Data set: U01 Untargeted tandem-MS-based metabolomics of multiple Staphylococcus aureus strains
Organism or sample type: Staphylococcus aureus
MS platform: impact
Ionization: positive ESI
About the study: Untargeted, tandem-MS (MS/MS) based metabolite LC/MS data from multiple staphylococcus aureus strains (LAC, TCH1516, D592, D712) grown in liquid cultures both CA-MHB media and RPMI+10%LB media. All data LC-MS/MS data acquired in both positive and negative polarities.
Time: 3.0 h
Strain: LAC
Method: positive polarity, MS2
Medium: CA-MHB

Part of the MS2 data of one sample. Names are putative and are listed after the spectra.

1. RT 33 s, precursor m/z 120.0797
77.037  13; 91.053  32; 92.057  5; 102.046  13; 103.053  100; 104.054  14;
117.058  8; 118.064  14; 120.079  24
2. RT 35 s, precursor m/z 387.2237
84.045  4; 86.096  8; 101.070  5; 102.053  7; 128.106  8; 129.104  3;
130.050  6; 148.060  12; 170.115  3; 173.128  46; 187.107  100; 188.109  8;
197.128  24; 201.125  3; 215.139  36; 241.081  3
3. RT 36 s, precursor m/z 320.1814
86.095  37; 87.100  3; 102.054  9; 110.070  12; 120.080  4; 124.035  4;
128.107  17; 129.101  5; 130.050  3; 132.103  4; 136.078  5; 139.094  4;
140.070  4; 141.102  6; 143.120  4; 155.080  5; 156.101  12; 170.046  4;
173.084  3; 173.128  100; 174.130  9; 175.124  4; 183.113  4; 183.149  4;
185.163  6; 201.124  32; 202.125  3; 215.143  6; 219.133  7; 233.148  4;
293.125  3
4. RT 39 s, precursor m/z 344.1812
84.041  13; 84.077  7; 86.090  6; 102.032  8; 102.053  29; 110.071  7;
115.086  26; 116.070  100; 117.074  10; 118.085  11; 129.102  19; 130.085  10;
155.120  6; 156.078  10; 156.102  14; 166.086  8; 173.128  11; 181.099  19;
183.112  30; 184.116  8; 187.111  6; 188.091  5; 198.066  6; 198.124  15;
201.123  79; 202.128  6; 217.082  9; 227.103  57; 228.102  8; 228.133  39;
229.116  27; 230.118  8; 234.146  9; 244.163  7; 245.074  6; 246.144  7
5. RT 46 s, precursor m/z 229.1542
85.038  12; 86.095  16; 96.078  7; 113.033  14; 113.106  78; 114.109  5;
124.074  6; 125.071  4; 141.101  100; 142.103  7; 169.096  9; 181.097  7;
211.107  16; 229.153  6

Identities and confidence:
1 (120.0797): Ion formula C8H10N+; adduct and structure open. Possibly formed in the source.
Peak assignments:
  91.053: C7H7+ (loss of CH3N)
  103.053: C8H7+ (loss of NH3)
  120.079: C8H10N+ precursor
2 (387.2237): C17H31N4O6+; most likely C17H30N4O6 as [M+H]+. No structure assigned.
Structure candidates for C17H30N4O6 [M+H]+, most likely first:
  CCC(C)C(NC(=O)C(N)CO)C(=O)N1CCCC1C(=O)NC(C)C(=O)O (in silico) 8%
  CC(C)CC(NC(=O)C(N)CO)C(=O)N1CCCC1C(=O)NC(C)C(=O)O (in silico) 7%
  CC(NC(=O)C1CCCN1C(=O)C(NC(=O)C(N)C(C)O)C(C)C)C(=O)O (in silico) 3%
  none of these 82%
Peak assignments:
  84.045: C4H6NO+
  86.096: C5H12N+
  101.070: C4H9N2O+
  128.106: C7H14NO+
  130.050: C5H8NO3+
  148.060: C5H10NO4+
  173.128: C8H17N2O2+
  187.107: C8H15N2O3+
  197.128: C10H17N2O2+
  215.139: C10H19N2O3+
3 (320.1814): C13H26N3O6+; most likely C13H25N3O6 as [M+H]+. No structure assigned.
Structure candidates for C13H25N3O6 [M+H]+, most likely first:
  Ser-Ile-Thr, CCC(C)C(NC(=O)C(N)CO)C(=O)NC(C(=O)O)C(C)O 26%
  Ser-Leu-Thr, CC(C)CC(NC(=O)C(N)CO)C(=O)NC(C(=O)O)C(C)O 11%
  none of these 63%
Peak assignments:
  86.095: C5H12N+
  102.054: C4H8NO2+
  110.070: C5H8N3+
  128.107: C7H14NO+
  129.101: C6H13N2O+
  141.102: C7H13N2O+
  155.080: C7H11N2O2+
  156.101: C8H14NO2+
  173.128: C8H17N2O2+
  183.113: C9H15N2O2+
  183.149: C10H19N2O+
  185.163: C10H21N2O+
  201.124: C9H17N2O3+
  219.133: C9H19N2O4+
  233.148: C10H21N2O4+ (loss of C3H5NO2)
4 (344.1812): C15H26N3O6+; most likely C15H25N3O6 as [M+H]+. No structure assigned.
Structure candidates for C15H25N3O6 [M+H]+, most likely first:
  Glu-Val-Pro, CC(C)C(NC(=O)C(N)CCC(=O)O)C(=O)N1CCCC1C(=O)O 44%
  Val-Glu-Pro, CC(C)C(N)C(=O)NC(CCC(=O)O)C(=O)N1CCCC1C(=O)O 3%
  none of these 53%
Peak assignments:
  102.032: C7H4N+
  110.071: C5H8N3+
  115.086: C5H11N2O+
  116.070: C5H10NO2+
  118.085: C5H12NO2+
  129.102: C6H13N2O+
  130.085: C6H12NO2+
  156.102: C8H14NO2+
  166.086: C9H12NO2+
  173.128: C8H17N2O2+
  181.099: C14H13+
  183.112: C9H15N2O2+
  187.111: C13H15O+
  188.091: C8H14NO4+
  201.123: C9H17N2O3+
  217.082: C8H13N2O5+
  227.103: C10H15N2O4+
  228.102: C14H14NO2+
  228.133: C10H18N3O3+
  229.116: C10H17N2O4+
  234.146: C14H20NO2+
  244.163: C11H22N3O3+
  245.074: C9H13N2O6+ (loss of C6H13N)
  246.144: C10H20N3O4+ (loss of C5H6O2)
5 (229.1542): Ion formula C11H21N2O3+; adduct and structure open.
Peak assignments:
  85.038: C3H5N2O+
  86.095: C5H12N+
  113.106: C6H13N2+
  124.074: C7H10NO+
  141.101: C7H13N2O+ (loss of C4H8O2)
  169.096: C8H13N2O2+ (loss of C3H8O)
  181.097: C9H13N2O2+ (loss of C2H8O)
  229.153: C11H21N2O3+ precursor
